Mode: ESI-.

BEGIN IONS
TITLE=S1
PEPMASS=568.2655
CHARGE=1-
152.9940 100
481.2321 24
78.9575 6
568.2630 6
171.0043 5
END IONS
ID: The ion is C28H43NO9P-. (p = 1.00). tR 1.5 min. Energy setting: 25.
Peak formulas, by exact mass: 568.2630 = C28H43NO9P- precursor; 481.2321 = C25H38O7P- (loss of C3H5NO2); 171.0043 = C3H8O6P-; 152.9940 = C3H6O5P-; 78.9575 = O3P-

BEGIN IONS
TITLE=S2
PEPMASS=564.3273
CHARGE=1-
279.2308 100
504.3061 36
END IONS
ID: Ion C27H51NO9P-, likely [M+HCOO]- of C26H50NO7P; structure open. (p = 1.00). tR 1.6 min. Energy setting: 25.
Peak formulas, by exact mass: 504.3061 = C25H47NO7P- (loss of C2H4O2); 279.2308 = C18H31O2-

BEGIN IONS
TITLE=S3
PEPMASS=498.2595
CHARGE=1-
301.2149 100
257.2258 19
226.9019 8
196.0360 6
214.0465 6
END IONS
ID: Level 3: LPE 20:5 | C25H42NO7P | [M-H]-. tR 1.6 min. Energy setting: 25.
Peak formulas, by exact mass: 301.2149 = C20H29O2- (loss of C5H12NO5P); 257.2258 = C19H29-; 214.0465 = C5H13NO6P-; 196.0360 = C5H11NO5P-

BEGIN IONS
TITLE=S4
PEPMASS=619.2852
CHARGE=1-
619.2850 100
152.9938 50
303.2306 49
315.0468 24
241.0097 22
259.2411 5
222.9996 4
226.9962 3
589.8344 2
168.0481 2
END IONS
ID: LPI 20:4, C29H49O12P, [M-H]-; lysophosphatidylinositol by its class-specific fragments. Double-bond position and branching are not determined. tR 1.6 min. Energy setting: 25.
Peak formulas, by exact mass: 619.2850 = C29H48O12P- precursor; 315.0468 = C9H16O10P-; 303.2306 = C20H31O2-; 259.2411 = C19H31-; 241.0097 = C6H10O8P-; 222.9996 = C6H8O7P-; 152.9938 = C3H6O5P-

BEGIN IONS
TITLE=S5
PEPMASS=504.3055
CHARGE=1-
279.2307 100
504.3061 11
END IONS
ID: Ion C25H47NO7P-, likely [M-H]- of C25H48NO7P; structure open. (p = 0.99). tR 1.6 min. Energy setting: 25.
Structure candidates for C25H48NO7P [M-H]-, most likely first: CCCCCC=CCC=CCCCCCCCC(=O)OCC(O)COP(=O)(O)OCCN(C)C (in silico) 13%; CCCCCC=CCC=CCCCCCCCC(=O)OC(CO)COP(=O)(O)OCCN(C)C 13%; not listed 74%
Peak formulas, by exact mass: 504.3061 = C25H47NO7P- precursor; 279.2307 = C18H31O2-

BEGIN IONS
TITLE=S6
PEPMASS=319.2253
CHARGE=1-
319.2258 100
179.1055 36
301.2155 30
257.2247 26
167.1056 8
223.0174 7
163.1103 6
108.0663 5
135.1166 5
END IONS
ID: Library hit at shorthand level: FA 20:4;O | C20H32O3 | [M-H]-. The places of the oxygens and of any double bond are not determined. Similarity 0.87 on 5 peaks. tR 1.6 min. Energy setting: 25.
Peak formulas, by exact mass: 319.2258 = C20H31O3- precursor; 301.2155 = C20H29O2- (loss of H2O); 257.2247 = C19H29- (loss of CH2O3); 179.1055 = C11H15O2- (loss of C9H16O); 167.1056 = C10H15O2- (loss of C10H16O)

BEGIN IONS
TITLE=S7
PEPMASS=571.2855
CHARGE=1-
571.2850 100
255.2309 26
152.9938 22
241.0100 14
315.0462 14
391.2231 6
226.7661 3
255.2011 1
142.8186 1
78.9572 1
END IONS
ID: Level 3: LPI 16:0 | C25H49O12P | [M-H]-. The spectrum gives chain length, not branching or attachment site. tR 1.6 min. Energy setting: 25.
Peak formulas, by exact mass: 571.2850 = C25H48O12P- precursor; 391.2231 = C19H36O6P- (loss of C6H12O6); 315.0462 = C9H16O10P-; 255.2309 = C16H31O2-; 241.0100 = C6H10O8P-; 152.9938 = C3H6O5P-

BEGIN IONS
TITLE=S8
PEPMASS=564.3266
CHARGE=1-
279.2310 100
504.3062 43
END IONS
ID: Ion C27H51NO9P-, likely [M+HCOO]- of C26H50NO7P; structure open. (p = 1.00). tR 1.7 min. Energy setting: 25.
Peak formulas, by exact mass: 504.3062 = C25H47NO7P- (loss of C2H4O2); 279.2310 = C18H31O2-

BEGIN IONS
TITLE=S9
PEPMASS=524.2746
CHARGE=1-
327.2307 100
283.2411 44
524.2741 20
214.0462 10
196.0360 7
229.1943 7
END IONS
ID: [M-H]- of LPE 22:6, C27H44NO7P (rule-based lipid annotation). tR 1.7 min. Energy setting: 25.
Peak formulas, by exact mass: 524.2741 = C27H43NO7P- precursor; 327.2307 = C22H31O2- (loss of C5H12NO5P); 283.2411 = C21H31-; 229.1943 = C17H25-; 214.0462 = C5H13NO6P-; 196.0360 = C5H11NO5P-

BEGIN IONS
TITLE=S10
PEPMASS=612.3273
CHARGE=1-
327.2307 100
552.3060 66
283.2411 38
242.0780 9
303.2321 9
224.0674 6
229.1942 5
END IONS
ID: Fragments are those of a lysophosphatidylcholine. Mass fits LPC 22:6, C30H50NO7P, as [M+HCOO]-. Double-bond position and branching are not determined. tR 1.7 min. Energy setting: 25.
Peak formulas, by exact mass: 552.3060 = C29H47NO7P- (loss of C2H4O2); 327.2307 = C22H31O2-; 283.2411 = C21H31-; 242.0780 = C7H17NO6P-; 229.1942 = C17H25-; 224.0674 = C7H15NO5P-

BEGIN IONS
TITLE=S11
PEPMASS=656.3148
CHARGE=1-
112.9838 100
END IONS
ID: The ion is C30H52NNaO11P-. Another ion of the same compound would help confirm this. (p = 0.98). tR 1.7 min. Energy setting: 25.
Peak formulas, by exact mass: 112.9838 = C2H2NaO4-

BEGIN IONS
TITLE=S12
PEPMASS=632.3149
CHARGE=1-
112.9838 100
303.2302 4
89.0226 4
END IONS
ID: The ion is C28H52NNaO11P-. Another ion of the same compound would help confirm this. (p = 0.98). tR 1.7 min. Energy setting: 25.
Peak formulas, by exact mass: 303.2302 = C20H31O2-; 112.9838 = C2H2NaO4-

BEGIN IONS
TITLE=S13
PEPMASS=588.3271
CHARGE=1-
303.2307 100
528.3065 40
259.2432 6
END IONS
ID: LPC 20:4, C28H50NO7P, [M+HCOO]-; lysophosphatidylcholine by its class-specific fragments. The chain is known only by its carbons and double bonds. tR 1.7 min. Energy setting: 25.
Peak formulas, by exact mass: 528.3065 = C27H47NO7P- (loss of C2H4O2); 303.2307 = C20H31O2-

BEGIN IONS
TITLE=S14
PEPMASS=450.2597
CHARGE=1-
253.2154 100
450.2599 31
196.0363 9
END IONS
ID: Lipid: LPE 16:1 (C21H42NO7P, [M-H]-). tR 1.8 min. Energy setting: 25.
Peak formulas, by exact mass: 450.2599 = C21H41NO7P- precursor; 253.2154 = C16H29O2- (loss of C5H12NO5P); 196.0363 = C5H11NO5P-

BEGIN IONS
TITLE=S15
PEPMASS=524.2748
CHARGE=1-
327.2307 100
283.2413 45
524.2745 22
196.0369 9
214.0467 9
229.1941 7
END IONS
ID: lysophosphatidylethanolamine; LPE 22:6; C27H44NO7P; [M-H]-. tR 1.8 min. Energy setting: 25.
Peak formulas, by exact mass: 524.2745 = C27H43NO7P- precursor; 327.2307 = C22H31O2- (loss of C5H12NO5P); 283.2413 = C21H31-; 229.1941 = C17H25-; 214.0467 = C5H13NO6P-; 196.0369 = C5H11NO5P-

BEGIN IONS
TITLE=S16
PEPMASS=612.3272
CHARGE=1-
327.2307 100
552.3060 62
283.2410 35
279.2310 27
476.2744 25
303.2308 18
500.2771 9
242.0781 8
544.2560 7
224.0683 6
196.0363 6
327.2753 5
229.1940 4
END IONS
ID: Fragments are those of a lysophosphatidylcholine. Mass fits LPC 22:6, C30H50NO7P, as [M+HCOO]-. tR 1.8 min. Energy setting: 25.
Peak formulas, by exact mass: 552.3060 = C29H47NO7P- (loss of C2H4O2); 476.2744 = C23H43NO7P- (loss of C8H8O2); 327.2307 = C22H31O2-; 303.2308 = C20H31O2-; 283.2410 = C21H31-; 279.2310 = C18H31O2-; 242.0781 = C7H17NO6P-; 229.1940 = C17H25-; 224.0683 = C7H15NO5P-; 196.0363 = C5H11NO5P-

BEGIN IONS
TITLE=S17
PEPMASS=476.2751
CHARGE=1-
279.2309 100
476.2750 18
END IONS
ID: Ion C23H43NO7P-, likely [M-H]- of C23H44NO7P; structure open. Class: Glycerophospholipids. (p = 1.00). tR 1.8 min. Energy setting: 25.
Peak formulas, by exact mass: 476.2750 = C23H43NO7P- precursor; 279.2309 = C18H31O2- (loss of C5H12NO5P)

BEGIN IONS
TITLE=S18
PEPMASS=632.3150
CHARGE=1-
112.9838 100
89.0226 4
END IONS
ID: The ion is C28H52NNaO11P-. Another ion of the same compound would help confirm this. (p = 0.97). tR 1.8 min. Energy setting: 25.
Peak formulas, by exact mass: 112.9838 = C2H2NaO4-

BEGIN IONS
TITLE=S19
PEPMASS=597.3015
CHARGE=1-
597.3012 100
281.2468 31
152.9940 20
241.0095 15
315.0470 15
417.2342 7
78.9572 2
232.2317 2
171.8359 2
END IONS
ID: LPI 18:1, C27H51O12P, [M-H]-; lysophosphatidylinositol by its class-specific fragments. tR 1.8 min. Energy setting: 25.
Peak formulas, by exact mass: 597.3012 = C27H50O12P- precursor; 315.0470 = C9H16O10P-; 281.2468 = C18H33O2-; 241.0095 = C6H10O8P-; 152.9940 = C3H6O5P-

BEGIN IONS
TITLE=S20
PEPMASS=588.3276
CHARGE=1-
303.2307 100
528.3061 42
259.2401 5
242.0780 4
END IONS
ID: [M+HCOO]- of LPC 20:4, C28H50NO7P (rule-based lipid annotation). Double-bond position and branching are not determined. tR 1.8 min. Energy setting: 25.
Peak formulas, by exact mass: 528.3061 = C27H47NO7P- (loss of C2H4O2); 303.2307 = C20H31O2-; 242.0780 = C7H17NO6P-

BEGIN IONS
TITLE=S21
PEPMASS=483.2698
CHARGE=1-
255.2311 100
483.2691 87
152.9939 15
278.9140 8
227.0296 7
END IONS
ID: [M-H]- of LPG 16:0, C22H45O9P (rule-based lipid annotation). tR 1.9 min. Energy setting: 25.
Peak formulas, by exact mass: 483.2691 = C22H44O9P- precursor; 255.2311 = C16H31O2-; 152.9939 = C3H6O5P-

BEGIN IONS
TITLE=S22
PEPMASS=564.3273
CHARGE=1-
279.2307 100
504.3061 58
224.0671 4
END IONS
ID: [M+HCOO]- of LPC 18:2, C26H50NO7P (rule-based lipid annotation). tR 1.9 min. Energy setting: 25.
Peak formulas, by exact mass: 504.3061 = C25H47NO7P- (loss of C2H4O2); 279.2307 = C18H31O2-; 224.0671 = C7H15NO5P-

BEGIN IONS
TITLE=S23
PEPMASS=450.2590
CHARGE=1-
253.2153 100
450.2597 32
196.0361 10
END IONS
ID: lysophosphatidylethanolamine; LPE 16:1; C21H42NO7P; [M-H]-. tR 1.9 min. Energy setting: 25.
Peak formulas, by exact mass: 450.2597 = C21H41NO7P- precursor; 253.2153 = C16H29O2- (loss of C5H12NO5P); 196.0361 = C5H11NO5P-

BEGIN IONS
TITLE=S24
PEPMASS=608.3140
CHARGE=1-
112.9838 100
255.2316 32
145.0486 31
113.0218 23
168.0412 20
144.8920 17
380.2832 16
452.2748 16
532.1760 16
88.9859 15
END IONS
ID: The ion is C26H52NNaO11P-. Another ion of the same compound would help confirm this. (p = 0.94). tR 1.9 min. Energy setting: 25.
Peak formulas, by exact mass: 452.2748 = C21H43NO7P- (loss of C5H9NaO4); 255.2316 = C16H31O2-; 145.0486 = C6H9O4-; 113.0218 = C3H6NaO3-; 112.9838 = C2H2NaO4-; 88.9859 = H2NaO4-

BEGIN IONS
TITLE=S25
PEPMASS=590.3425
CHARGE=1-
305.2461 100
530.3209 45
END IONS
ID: Lipid: LPC 20:3 (C28H52NO7P, [M+HCOO]-). tR 1.9 min. Energy setting: 25.
Peak formulas, by exact mass: 530.3209 = C27H49NO7P- (loss of C2H4O2); 305.2461 = C20H33O2-

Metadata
MS platform: Thermo Q Exactive Plus Orbitrap
Study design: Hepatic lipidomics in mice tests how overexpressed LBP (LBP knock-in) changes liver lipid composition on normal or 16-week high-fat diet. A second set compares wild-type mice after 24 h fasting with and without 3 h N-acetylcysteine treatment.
Method: negative mode, reversed phase C18
Run type: pooled QC
This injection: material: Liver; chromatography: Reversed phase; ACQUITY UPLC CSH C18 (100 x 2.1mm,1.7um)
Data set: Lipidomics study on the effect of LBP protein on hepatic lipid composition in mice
